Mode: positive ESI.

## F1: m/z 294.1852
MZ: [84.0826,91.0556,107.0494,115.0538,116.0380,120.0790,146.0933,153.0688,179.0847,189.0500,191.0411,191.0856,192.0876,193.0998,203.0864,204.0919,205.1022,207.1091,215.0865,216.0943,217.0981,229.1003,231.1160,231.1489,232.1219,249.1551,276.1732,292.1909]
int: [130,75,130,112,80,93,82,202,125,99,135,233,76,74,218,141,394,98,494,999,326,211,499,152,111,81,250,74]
ann: [null,"C7H7+","C7H7O+","C9H7+",null,null,null,null,"C14H11+",null,null,"C15H11+",null,null,null,null,"C16H13+",null,null,null,null,null,"C18H15+",null,null,null,"C20H22N+",null]
-> Likely formula C20H23NO ([M+H]+, ion C20H24NO+). Class: Dibenzocycloheptenes. Estimated probability 0.95. tR 216 s.
Structure candidates for C20H23NO [M+H]+, most likely first: E-10-Hydroxyamitriptyline, CN(C)CCC=C1c2ccccc2CC(O)c2ccccc21, p=47% | CN(C)CCCC1(O)C=c2ccccc2=Cc2ccccc21, p=9% | CN(C)CCCC1(O)c2ccccc2C=Cc2ccccc21, p=5% | other, p=39%

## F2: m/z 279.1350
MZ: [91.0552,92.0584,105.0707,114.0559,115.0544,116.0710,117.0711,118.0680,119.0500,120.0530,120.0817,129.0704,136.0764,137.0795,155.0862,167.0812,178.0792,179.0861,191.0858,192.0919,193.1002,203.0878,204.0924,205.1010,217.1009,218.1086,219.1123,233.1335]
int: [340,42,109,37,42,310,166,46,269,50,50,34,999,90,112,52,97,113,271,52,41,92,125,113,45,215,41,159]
ann: ["C7H7+",null,"C8H9+",null,"C9H7+","C5H10NO2+","C9H9+",null,"C8H7O+",null,"C8H10N+",null,"C8H10NO+",null,"C12H11+","C8H11N2O2+",null,null,null,null,null,null,null,null,null,null,null,null]
-> Likely formula C14H18N2O4 ([M+H]+, ion C14H19N2O4+). Class: Carboxylic acids and derivatives. Estimated probability 0.92. tR 40 s.

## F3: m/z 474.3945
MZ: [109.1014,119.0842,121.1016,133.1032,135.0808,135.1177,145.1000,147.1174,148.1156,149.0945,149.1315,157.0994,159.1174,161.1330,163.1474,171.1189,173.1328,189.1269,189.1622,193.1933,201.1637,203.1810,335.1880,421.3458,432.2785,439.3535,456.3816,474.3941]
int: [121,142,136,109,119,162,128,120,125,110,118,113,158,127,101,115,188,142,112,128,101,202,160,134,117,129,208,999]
ann: ["C8H13+",null,"C9H13+",null,"C9H11O+","C10H15+",null,"C11H15+",null,null,"C11H17+",null,"C12H15+","C12H17+","C12H19+",null,"C13H17+","C13H17O+",null,null,"C15H21+","C15H23+",null,"C30H45O+",null,null,"C30H50NO2+","C30H52NO3+ precursor"]
-> Best ion formula, uncertain: C30H52NO3+. Estimated probability 0.86. tR 306 s.

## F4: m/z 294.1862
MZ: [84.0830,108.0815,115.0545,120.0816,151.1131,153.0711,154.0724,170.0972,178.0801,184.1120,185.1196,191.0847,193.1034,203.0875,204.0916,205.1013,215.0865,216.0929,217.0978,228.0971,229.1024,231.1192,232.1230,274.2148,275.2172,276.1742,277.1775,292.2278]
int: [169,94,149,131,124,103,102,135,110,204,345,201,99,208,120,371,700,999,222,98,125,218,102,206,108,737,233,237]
ann: [null,"C7H10N+","C9H7+","C8H10N+","C10H15O+","C12H9+",null,"C12H12N+",null,"C13H14N+",null,"C15H11+","C15H13+",null,null,"C16H13+",null,null,null,null,null,"C18H15+",null,null,null,"C20H22N+",null,null]
-> Likely formula C20H23NO ([M+H]+, ion C20H24NO+). Class: Dibenzocycloheptenes. Estimated probability 0.95. tR 258 s.
Structure candidates for C20H23NO [M+H]+, most likely first: E-10-Hydroxyamitriptyline, CN(C)CCC=C1c2ccccc2CC(O)c2ccccc21, p=47% | CN(C)CCCC1(O)C=c2ccccc2=Cc2ccccc21, p=9% | CN(C)CCCC1(O)c2ccccc2C=Cc2ccccc21, p=5% | other, p=39%

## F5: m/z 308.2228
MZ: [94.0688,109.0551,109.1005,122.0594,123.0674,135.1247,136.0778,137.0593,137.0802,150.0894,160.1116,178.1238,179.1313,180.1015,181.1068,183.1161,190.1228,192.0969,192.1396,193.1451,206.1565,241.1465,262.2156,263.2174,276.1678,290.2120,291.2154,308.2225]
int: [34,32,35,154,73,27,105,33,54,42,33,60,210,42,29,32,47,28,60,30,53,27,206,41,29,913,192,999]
ann: [null,null,null,"C7H8NO+",null,null,null,null,null,null,null,"C11H16NO+",null,"C10H14NO2+",null,null,"C12H16NO+",null,"C12H18NO+",null,null,null,"C17H28NO+",null,null,"C18H28NO2+",null,"C18H30NO3+ precursor"]
-> Likely formula C18H29NO3 ([M+H]+, ion C18H30NO3+). Estimated probability 0.96. tR 255 s.

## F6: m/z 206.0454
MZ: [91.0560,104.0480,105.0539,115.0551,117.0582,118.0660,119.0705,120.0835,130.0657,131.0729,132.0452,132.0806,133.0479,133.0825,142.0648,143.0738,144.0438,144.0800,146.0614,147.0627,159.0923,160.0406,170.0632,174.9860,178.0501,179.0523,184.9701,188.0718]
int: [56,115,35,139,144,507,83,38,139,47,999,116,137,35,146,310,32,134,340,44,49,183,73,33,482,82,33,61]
ann: [null,null,null,"C9H7+",null,"C8H8N+",null,null,null,null,"C8H6NO+",null,null,null,null,null,null,null,null,null,null,"C9H6NO2+",null,null,"C9H8NO3+",null,null,null]
-> Likely formula C10H7NO4 ([M+H]+, ion C10H8NO4+). Estimated probability 0.98. tR 64 s.
Structure candidates for C10H7NO4 [M+H]+, most likely first: xanthurenic acid, O=C(O)c1cc(O)c2cccc(O)c2n1, p=23% | 3-hydroxykynurenic acid, O=C(O)c1[nH]c2ccccc2c(=O)c1O, p=3% | other, p=74%

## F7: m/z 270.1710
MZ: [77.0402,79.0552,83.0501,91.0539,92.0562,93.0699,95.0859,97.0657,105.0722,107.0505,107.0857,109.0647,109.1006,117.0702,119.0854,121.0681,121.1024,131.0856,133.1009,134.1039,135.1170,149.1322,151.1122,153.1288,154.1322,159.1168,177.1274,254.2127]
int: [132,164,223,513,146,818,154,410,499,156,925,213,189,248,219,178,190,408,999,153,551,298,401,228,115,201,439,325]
ann: ["C6H5+","C6H7+","C5H7O+","C7H7+",null,"C7H9+","C7H11+","C6H9O+",null,"C7H7O+","C8H11+","C7H9O+","C8H13+","C9H9+","C9H11+",null,"C9H13+","C10H11+","C10H13+",null,"C10H15+","C11H17+","C10H15O+","C10H17O+",null,"C12H15+","C12H17O+",null]
-> Ion formula C14H24NO4+; adduct and structure open. Class: Carboxylic acids and derivatives. Estimated probability 0.99. tR 218 s.

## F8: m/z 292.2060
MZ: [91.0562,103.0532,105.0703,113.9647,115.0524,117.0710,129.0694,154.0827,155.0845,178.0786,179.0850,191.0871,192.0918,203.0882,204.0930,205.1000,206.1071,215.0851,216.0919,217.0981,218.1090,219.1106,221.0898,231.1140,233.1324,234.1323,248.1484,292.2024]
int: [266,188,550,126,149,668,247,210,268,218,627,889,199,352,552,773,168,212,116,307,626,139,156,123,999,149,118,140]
ann: [null,"C8H7+","C8H9+",null,null,"C9H9+","C10H9+",null,null,null,"C14H11+","C15H11+",null,null,null,null,null,null,null,null,null,null,null,null,"C18H17+",null,null,null]
-> Ion formula C21H26N+; adduct and structure open. Class: Dibenzocycloheptenes. Estimated probability 0.95. tR 288 s.

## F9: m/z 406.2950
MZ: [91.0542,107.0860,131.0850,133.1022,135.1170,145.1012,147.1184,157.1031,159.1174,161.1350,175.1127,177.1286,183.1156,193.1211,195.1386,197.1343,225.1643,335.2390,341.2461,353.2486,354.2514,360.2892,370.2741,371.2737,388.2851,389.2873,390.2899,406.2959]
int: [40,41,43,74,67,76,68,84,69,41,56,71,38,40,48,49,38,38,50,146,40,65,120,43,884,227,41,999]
ann: ["C7H7+","C8H11+","C10H11+","C10H13+","C10H15+","C11H13+","C11H15+",null,"C12H15+",null,"C12H15O+","C12H17O+",null,null,"C12H19O2+","C15H17+",null,"C24H31O+","C23H33O2+","C24H33O2+",null,"C23H38NO2+","C24H36NO2+",null,"C24H38NO3+",null,null,"C24H40NO4+ precursor"]
-> Ion formula C24H40NO4+; adduct and structure open. Class: Steroids and steroid derivatives. Estimated probability 1.00. tR 248 s.

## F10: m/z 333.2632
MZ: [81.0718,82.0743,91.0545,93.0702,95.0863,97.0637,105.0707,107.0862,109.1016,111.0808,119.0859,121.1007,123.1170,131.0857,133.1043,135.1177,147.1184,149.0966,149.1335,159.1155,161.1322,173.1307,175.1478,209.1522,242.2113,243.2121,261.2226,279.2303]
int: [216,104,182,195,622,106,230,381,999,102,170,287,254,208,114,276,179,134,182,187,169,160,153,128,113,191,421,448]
ann: [null,null,"C7H7+","C7H9+","C7H11+","C6H9O+","C8H9+","C8H11+","C8H13+","C7H11O+","C9H11+","C9H13+","C9H15+","C10H11+",null,"C10H15+","C11H15+","C10H13O+","C11H17+",null,"C12H17+",null,null,null,null,"C18H27+","C18H29O+","C18H31O2+"]
-> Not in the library, but it fragments like 8-hydroxy-8-(3-octyloxiran-2-yl)octanoic acid (CCCCCCCCC1OC1C(O)CCCCCCC(=O)O) offset by +18.0106 = +H2O. Ion formula C18H37O5+. Treat the relationship as a lead only. tR 282 s.

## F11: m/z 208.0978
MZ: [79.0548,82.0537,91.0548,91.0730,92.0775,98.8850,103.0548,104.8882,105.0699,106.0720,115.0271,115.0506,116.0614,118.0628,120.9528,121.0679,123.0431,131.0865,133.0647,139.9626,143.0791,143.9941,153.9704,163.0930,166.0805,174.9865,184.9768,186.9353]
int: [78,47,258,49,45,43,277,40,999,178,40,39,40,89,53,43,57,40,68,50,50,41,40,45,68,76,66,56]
ann: ["C6H7+",null,"C7H7+",null,null,null,"C8H7+",null,"C8H9+",null,null,null,null,null,null,null,"C7H7O2+",null,"C9H9O+",null,null,null,null,null,null,null,null,null]
-> Ion formula C11H14NO3+; adduct and structure open. Estimated probability 0.98. tR 186 s.

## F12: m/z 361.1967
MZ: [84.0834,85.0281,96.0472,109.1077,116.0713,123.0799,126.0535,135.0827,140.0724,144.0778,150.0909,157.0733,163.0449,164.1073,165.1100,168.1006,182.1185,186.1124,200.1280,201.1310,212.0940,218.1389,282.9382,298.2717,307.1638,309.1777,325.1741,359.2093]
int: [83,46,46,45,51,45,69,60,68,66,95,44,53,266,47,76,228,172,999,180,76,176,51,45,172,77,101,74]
ann: [null,"C4H5O2+",null,null,"C5H10NO2+","C8H11O+",null,null,"C7H10NO2+",null,"C9H12NO+",null,null,"C10H14NO+",null,null,"C10H16NO2+","C9H16NO3+","C10H18NO3+",null,"C10H14NO4+","C10H20NO4+",null,null,null,null,"C16H25N2O5+",null]
-> Ion formula C16H29N2O7+; adduct and structure open. Estimated probability 0.93. tR 76 s.

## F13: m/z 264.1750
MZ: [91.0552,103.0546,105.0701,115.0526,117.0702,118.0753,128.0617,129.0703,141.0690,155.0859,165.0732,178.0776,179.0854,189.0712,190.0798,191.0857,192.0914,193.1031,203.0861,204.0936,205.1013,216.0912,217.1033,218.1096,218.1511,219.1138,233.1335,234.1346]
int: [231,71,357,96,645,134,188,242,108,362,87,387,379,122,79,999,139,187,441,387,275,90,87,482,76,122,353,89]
ann: ["C7H7+ benzyl/tropylium","C8H7+","C8H9+",null,"C9H9+",null,null,"C10H9+","C11H9+","C12H11+",null,null,"C14H11+",null,null,"C15H11+",null,"C15H13+",null,null,"C16H13+ (piece *C=C1c2ccccc2CCc2ccccc21)",null,null,null,null,null,"C18H17+",null]
-> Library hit: Nortriptyline; C19H21N; [M+H]+; CNCCC=C1c2ccccc2CCc2ccccc21. (Benzenoids > Dibenzocycloheptenes). tR 266 s.

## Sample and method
Source: Mus musculus
Instrument: maXis
Treatment stage: Treatment
Time: day of treatment: d3
Treatment: pHMO in drinking water
Material: feces
Method: C18 reverse phase, positive ESI LC-MS/MS
